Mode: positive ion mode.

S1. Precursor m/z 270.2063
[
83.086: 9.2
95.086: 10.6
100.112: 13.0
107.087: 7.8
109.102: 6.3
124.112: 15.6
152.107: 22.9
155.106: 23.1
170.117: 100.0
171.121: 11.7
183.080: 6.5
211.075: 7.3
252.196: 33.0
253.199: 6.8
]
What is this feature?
C15H28NO3+; most likely C15H27NO3 as [M+H]+. No structure assigned. Observed at 229 s.
Annotated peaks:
83.086: C6H11+
95.086: C7H11+
100.112: C6H14N+
109.102: C8H13+
124.112: C8H14N+
152.107: C9H14NO+
155.106: C9H15O2+
170.117: C9H16NO2+
252.196: C15H26NO2+ loss of H2O

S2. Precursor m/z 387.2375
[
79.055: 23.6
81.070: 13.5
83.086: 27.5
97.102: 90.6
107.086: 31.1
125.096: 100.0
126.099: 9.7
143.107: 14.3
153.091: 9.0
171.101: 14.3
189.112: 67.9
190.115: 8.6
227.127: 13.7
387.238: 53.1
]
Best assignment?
The ion is C20H35O7+. Observed at 229 s.
Annotated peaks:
79.055: C6H7+
81.070: C6H9+
83.086: C6H11+
97.102: C7H13+
107.086: C8H11+
125.096: C8H13O+
143.107: C8H15O2+
153.091: C9H13O2+
171.101: C9H15O3+
189.112: C9H17O4+
227.127: C12H19O4+
387.238: precursor

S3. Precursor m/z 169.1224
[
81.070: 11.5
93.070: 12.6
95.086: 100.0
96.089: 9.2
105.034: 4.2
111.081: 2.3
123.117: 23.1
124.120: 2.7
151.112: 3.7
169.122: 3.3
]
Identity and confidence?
The ion is C10H17O2+. Observed at 230 s.
Annotated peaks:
81.070: C6H9+ loss of C4H8O2
93.070: C7H9+ loss of C3H8O2
95.086: C7H11+ loss of C3H6O2
123.117: C9H15+ loss of CH2O2
169.122: precursor

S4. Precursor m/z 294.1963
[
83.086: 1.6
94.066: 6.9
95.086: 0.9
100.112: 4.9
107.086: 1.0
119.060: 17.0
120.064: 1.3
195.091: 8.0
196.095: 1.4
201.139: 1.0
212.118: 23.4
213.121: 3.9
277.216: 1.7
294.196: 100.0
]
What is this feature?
C19H24N3+; most likely C19H23N3 as [M+H]+. No structure assigned. Class: Benzene and substituted derivatives. Observed at 231 s.
Possible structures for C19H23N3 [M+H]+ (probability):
2-cyclohexyl-1,3-diphenylguanidine, c1ccc(NC(=NC2CCCCC2)Nc2ccccc2)cc1 0.35
none of these 0.65
Annotated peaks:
83.086: C6H11+
94.066: C6H8N+
100.112: C6H14N+
107.086: C8H11+
119.060: C7H7N2+
195.091: C13H11N2+ loss of C6H13N
201.139: C13H17N2+ loss of C6H7N
212.118: C13H14N3+ loss of C6H10
294.196: precursor

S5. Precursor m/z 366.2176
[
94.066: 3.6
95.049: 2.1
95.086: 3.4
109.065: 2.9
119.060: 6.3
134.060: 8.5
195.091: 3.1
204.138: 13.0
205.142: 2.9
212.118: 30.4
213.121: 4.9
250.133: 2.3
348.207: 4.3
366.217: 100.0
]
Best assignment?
Tentative composition C22H28N3O2+. Observed at 232 s.
Annotated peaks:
94.066: C6H8N+
95.049: C6H7O+
95.086: C7H11+
109.065: C7H9O+
119.060: C7H7N2+
134.060: C8H8NO+
195.091: C13H11N2+
204.138: C13H18NO+
212.118: C13H14N3+
250.133: C16H16N3+
348.207: C22H26N3O+ loss of H2O
366.217: precursor

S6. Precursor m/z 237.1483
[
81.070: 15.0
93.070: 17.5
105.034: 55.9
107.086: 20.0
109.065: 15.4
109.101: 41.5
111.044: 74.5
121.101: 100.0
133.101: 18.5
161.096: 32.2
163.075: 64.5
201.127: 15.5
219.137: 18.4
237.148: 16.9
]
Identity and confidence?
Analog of 7-methylidene-10-oxo-4-propan-2-ylundec-5-enoic acid (C=C(C=CC(CCC(=O)O)C(C)C)CCC(C)=O); mass difference -16.0313, -CH4. Formula C14H20O3, [M+H]+. The scaffold is a hypothesis. Observed at 233 s.
Annotated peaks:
81.070: C6H9+
93.070: C7H9+
105.034: C7H5O+
107.086: C8H11+
109.065: C7H9O+
109.101: C8H13+
111.044: C6H7O2+
133.101: C10H13+
161.096: C11H13O+ loss of C3H8O2
163.075: C10H11O2+ loss of C4H10O
201.127: C14H17O+ loss of 2 H2O
219.137: C14H19O2+ loss of H2O
237.148: precursor

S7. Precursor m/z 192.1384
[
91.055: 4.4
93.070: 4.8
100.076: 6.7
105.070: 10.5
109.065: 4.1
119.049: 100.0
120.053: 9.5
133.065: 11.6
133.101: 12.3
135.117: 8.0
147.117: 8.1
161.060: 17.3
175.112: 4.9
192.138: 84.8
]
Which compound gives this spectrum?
The ion is C12H18NO+. Observed at 235 s.
Annotated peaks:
91.055: C7H7+
93.070: C7H9+ loss of C5H9NO
100.076: C5H10NO+ loss of C7H8
105.070: C8H9+ loss of C4H9NO
109.065: C7H9O+ loss of C5H9N
119.049: C8H7O+ loss of C4H11N
133.065: C9H9O+ loss of C3H9N
133.101: C10H13+ loss of C2H5NO
135.117: C10H15+ loss of C2H3NO
147.117: C11H15+ loss of CH3NO
175.112: C12H15O+ loss of NH3
192.138: precursor

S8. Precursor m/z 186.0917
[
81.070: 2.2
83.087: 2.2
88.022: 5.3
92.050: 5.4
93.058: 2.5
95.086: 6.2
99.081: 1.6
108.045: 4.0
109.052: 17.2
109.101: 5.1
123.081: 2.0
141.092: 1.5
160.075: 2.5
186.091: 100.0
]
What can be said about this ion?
C12H12NO+; most likely C12H11NO as [M+H]+. No structure assigned. Observed at 238 s.
Possible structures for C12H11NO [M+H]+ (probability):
4-Hydroxydiphenylamine, Oc1ccc(Nc2ccccc2)cc1 0.43
none of these 0.57
Annotated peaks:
81.070: C6H9+
92.050: C6H6N+ loss of C6H6O
93.058: C6H7N+•
108.045: C6H6NO+ loss of C6H6
109.052: C6H7NO+•
160.075: C10H10NO+ loss of C2H2
186.091: precursor

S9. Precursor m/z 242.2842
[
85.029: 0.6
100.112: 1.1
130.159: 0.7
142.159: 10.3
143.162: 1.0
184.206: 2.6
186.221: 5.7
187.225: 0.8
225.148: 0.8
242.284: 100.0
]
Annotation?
C16H36N, seen as [M]+; assigned to Tetrabutylammonium, CCCC[N+](CCCC)(CCCC)CCCC. Class: Organonitrogen compounds. Observed at 238 s.
Possible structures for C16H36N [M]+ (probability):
Tetrabutylammonium, CCCC[N+](CCCC)(CCCC)CCCC 0.96
none of these 0.04
Annotated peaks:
100.112: C6H14N+
130.159: C8H20N+
142.159: C9H20N+
184.206: C12H26N+ loss of C4H10
186.221: C12H28N+ loss of C4H8
242.284: precursor

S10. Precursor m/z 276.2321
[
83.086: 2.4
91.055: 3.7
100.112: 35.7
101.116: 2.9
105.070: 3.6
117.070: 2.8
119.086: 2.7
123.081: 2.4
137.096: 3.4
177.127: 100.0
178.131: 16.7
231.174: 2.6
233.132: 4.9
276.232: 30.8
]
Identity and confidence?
C18H30NO+; most likely C18H29NO as [M+H]+. No structure assigned. Observed at 239 s.
Possible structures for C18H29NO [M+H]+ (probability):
4-tert-butyl-2-[(cyclohexylamino)methyl]-6-methylphenol, Cc1cc(C(C)(C)C)cc(CNC2CCCCC2)c1O 0.35
Cc1cc(CNC2CCCCC2)c(O)c(C(C)(C)C)c1 (in silico) 0.03
none of these 0.62
Annotated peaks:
100.112: C6H14N+
177.127: C12H17O+ loss of C6H13N
276.232: precursor

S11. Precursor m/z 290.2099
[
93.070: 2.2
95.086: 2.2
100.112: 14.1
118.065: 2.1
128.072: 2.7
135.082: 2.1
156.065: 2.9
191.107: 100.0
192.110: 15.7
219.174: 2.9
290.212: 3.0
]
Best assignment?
Unassigned. Observed at 240 s.

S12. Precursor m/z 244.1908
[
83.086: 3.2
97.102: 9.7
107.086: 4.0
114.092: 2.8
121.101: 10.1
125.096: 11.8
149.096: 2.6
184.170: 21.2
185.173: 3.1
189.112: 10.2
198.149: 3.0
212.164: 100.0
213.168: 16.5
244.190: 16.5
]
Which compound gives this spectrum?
C13H26NO3+; most likely C13H25NO3 as [M+H]+. No structure assigned. Class: Fatty Acyls. Observed at 242 s.
Possible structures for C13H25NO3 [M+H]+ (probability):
methyl 10-(dimethylamino)-10-oxodecanoate, COC(=O)CCCCCCCCC(=O)N(C)C 0.24
CN(C)C(=O)CCCCCCCCCC(=O)O (in silico) 0.03
none of these 0.73
Annotated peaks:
97.102: C7H13+
125.096: C8H13O+
184.170: C11H22NO+ loss of C2H4O2
212.164: C12H22NO2+ loss of CH4O
244.190: precursor

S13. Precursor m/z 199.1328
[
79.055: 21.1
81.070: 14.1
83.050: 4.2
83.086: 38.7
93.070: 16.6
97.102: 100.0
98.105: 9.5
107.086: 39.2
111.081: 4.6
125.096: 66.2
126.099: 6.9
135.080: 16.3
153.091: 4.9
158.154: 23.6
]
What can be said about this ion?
The ion is C11H19O3+. Observed at 242 s.
Possible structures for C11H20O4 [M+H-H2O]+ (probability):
azelaic acid monoethyl ester, CCOC(=O)CCCCCCCC(=O)O 0.30
none of these 0.70
Annotated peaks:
79.055: C6H7+
81.070: C6H9+
83.050: C5H7O+
83.086: C6H11+
93.070: C7H9+
97.102: C7H13+
107.086: C8H11+ loss of C3H8O3
111.081: C7H11O+ loss of C4H8O2
125.096: C8H13O+ loss of C3H6O2
135.080: C9H11O+ loss of C2H8O2
153.091: C9H13O2+ loss of C2H6O

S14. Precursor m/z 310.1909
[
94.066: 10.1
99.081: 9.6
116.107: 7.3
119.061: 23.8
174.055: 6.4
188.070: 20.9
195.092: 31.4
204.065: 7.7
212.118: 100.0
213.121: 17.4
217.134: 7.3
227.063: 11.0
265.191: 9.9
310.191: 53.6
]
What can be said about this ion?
C19H24N3O+; most likely C19H23N3O as [M+H]+. No structure assigned. Class: Benzene and substituted derivatives. Observed at 242 s.
Possible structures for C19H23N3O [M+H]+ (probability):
N-(N,N'-diphenylcarbamimidoyl)hexanamide, CCCCCC(=O)NC(=Nc1ccccc1)Nc1ccccc1 0.10
none of these 0.90
Annotated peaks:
94.066: C6H8N+
99.081: C6H11O+
116.107: C6H14NO+
119.061: C7H7N2+
195.092: C13H11N2+
212.118: C13H14N3+ loss of C6H10O
217.134: C13H17N2O+ loss of C6H7N
310.191: precursor

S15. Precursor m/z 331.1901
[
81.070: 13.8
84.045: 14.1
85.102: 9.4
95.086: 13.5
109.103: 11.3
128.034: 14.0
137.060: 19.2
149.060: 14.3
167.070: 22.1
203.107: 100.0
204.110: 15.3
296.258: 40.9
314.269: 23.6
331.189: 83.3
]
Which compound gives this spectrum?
The ion is C20H27O4+. Observed at 244 s.
Annotated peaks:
81.070: C6H9+
85.102: C6H13+
95.086: C7H11+
137.060: C8H9O2+
149.060: C9H9O2+
167.070: C9H11O3+
203.107: C13H15O2+
331.189: precursor

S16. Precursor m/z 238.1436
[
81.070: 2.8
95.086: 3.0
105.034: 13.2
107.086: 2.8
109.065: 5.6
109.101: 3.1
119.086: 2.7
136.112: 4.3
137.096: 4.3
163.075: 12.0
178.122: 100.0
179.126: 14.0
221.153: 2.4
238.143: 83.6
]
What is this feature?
The ion is C13H20NO3+. Observed at 244 s.
Annotated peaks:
105.034: C7H5O+
109.065: C7H9O+
136.112: C9H14N+
137.096: C9H13O+
163.075: C10H11O2+ loss of C3H9NO
178.122: C11H16NO+ loss of C2H4O2
238.143: precursor

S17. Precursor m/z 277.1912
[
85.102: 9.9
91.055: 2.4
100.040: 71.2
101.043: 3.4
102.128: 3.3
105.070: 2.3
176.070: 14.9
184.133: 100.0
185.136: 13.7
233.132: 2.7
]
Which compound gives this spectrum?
C16H25N2O2+; most likely C16H24N2O2 as [M+H]+. No structure assigned. Class: Benzene and substituted derivatives. Observed at 247 s.
Possible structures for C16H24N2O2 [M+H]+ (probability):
N-hexyl-N'-phenylbutanediamide, CCCCCCNC(=O)CCC(=O)Nc1ccccc1 0.33
none of these 0.67
Annotated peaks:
85.102: C6H13+
100.040: C4H6NO2+
176.070: C10H10NO2+
184.133: C10H18NO2+ loss of C6H7N

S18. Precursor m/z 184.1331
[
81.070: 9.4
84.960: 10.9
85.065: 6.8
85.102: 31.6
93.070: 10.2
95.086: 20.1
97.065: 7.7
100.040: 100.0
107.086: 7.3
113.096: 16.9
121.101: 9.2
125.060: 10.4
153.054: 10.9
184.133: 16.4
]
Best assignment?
C10H18NO2+; most likely C10H17NO2 as [M+H]+. No structure assigned. Observed at 247 s.
Annotated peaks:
81.070: C6H9+
85.065: C5H9O+ loss of C5H9NO
85.102: C6H13+ loss of C4H5NO2
93.070: C7H9+ loss of C3H9NO2
95.086: C7H11+ loss of C3H7NO2
97.065: C6H9O+ loss of C4H9NO
100.040: C4H6NO2+ loss of C6H12
107.086: C8H11+ loss of C2H7NO2
113.096: C7H13O+ loss of C3H5NO
125.060: C7H9O2+ loss of C3H9N
184.133: precursor

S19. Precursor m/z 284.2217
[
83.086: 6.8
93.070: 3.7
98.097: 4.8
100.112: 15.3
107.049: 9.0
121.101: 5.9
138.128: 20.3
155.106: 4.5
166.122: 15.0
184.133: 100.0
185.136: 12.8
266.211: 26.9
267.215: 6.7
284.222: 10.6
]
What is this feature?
C16H30NO3+; most likely C16H29NO3 as [M+H]+. No structure assigned. Class: Fatty Acyls. Observed at 248 s.
Possible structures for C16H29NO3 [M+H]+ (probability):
O=C(O)CCCCCCCCC(=O)NC1CCCCC1 (in silico) 0.19
none of these 0.81
Annotated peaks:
83.086: C6H11+
98.097: C6H12N+
100.112: C6H14N+
107.049: C7H7O+
138.128: C9H16N+
155.106: C9H15O2+
166.122: C10H16NO+
184.133: C10H18NO2+
266.211: C16H28NO2+ loss of H2O
284.222: precursor

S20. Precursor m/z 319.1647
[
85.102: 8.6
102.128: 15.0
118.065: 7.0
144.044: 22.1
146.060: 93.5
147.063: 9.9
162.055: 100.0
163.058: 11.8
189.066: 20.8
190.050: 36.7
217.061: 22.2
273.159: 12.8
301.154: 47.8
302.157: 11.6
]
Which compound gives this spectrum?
C17H23N2O4+; most likely C17H22N2O4 as [M+H]+. No structure assigned. Observed at 248 s.
Annotated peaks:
85.102: C6H13+
102.128: C6H16N+
118.065: C8H8N+
144.044: C9H6NO+
146.060: C9H8NO+
162.055: C9H8NO2+
189.066: C10H9N2O2+
190.050: C10H8NO3+
217.061: C11H9N2O3+
273.159: C16H21N2O2+ loss of CH2O2
301.154: C17H21N2O3+ loss of H2O

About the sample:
Source given for the study: Bike
MS platform: Q Exactive
Study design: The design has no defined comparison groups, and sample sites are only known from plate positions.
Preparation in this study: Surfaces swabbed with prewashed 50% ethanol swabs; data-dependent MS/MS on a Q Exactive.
Extract: 50% ethanol swab
Setting: bike and helmet surfaces
Material: swab of bike, helmet or lock surface
Data set: Wide MS Course Human Habitat Group 1
MassIVE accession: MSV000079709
